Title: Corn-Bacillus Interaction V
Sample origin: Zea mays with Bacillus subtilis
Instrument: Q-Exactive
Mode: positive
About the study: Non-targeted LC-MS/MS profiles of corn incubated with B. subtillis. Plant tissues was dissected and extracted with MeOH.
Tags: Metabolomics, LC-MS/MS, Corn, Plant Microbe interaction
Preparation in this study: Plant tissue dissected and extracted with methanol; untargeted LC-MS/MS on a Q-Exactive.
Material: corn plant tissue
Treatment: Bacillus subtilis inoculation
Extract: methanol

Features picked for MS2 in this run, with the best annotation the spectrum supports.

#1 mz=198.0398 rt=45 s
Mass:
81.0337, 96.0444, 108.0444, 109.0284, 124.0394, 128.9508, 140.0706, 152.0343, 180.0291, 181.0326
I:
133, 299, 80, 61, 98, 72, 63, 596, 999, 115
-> Composition C8H8NO5+; not identified further.
Peaks:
  81.0337: C5H5O+
  96.0444: C5H6NO+
  108.0444: C6H6NO+ (loss of C2H2O4)
  109.0284: C6H5O2+ (loss of C2H3NO3)
  124.0394: C6H6NO2+ (loss of C2H2O3)
  152.0343: C7H6NO3+ (loss of CH2O2)
  180.0291: C8H6NO4+ (loss of H2O)

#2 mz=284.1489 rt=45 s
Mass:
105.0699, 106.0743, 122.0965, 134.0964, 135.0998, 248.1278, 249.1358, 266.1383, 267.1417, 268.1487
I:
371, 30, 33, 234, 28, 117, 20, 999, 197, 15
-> C14H22NO5+; most likely C14H21NO5 as [M+H]+. No structure assigned.
Peaks:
  105.0699: C8H9+
  134.0964: C9H12N+
  248.1278: C14H18NO3+ (loss of 2 H2O)
  266.1383: C14H20NO4+ (loss of H2O)
Structure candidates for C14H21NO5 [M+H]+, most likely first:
  3,4,5,6-tetrahydroxy-2-(2-phenylethylamino)hexanal, O=CC(NCCc1ccccc1)C(O)C(O)C(O)CO, p=0.14
  OCC1OC(O)(CNCCc2ccccc2)C(O)C1O (in silico), p=0.05
  OC1COC(O)(CNCCc2ccccc2)C(O)C1O (in silico), p=0.05
  OCC1(O)OC(CNCCc2ccccc2)C(O)C1O, p=0.03
  something else, p=0.73

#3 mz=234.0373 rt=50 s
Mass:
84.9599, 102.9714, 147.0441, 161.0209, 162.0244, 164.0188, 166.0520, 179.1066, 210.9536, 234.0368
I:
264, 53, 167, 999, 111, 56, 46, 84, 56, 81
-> C9H9NNaO5+; most likely C9H9NO5 as [M+Na]+. No structure assigned. This ion alone may not settle the call.
Peaks:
  147.0441: C9H7O2+ (loss of H2NNaO3)
  161.0209: C7H6NaO3+ (loss of C2H3NO2)
  234.0368: precursor
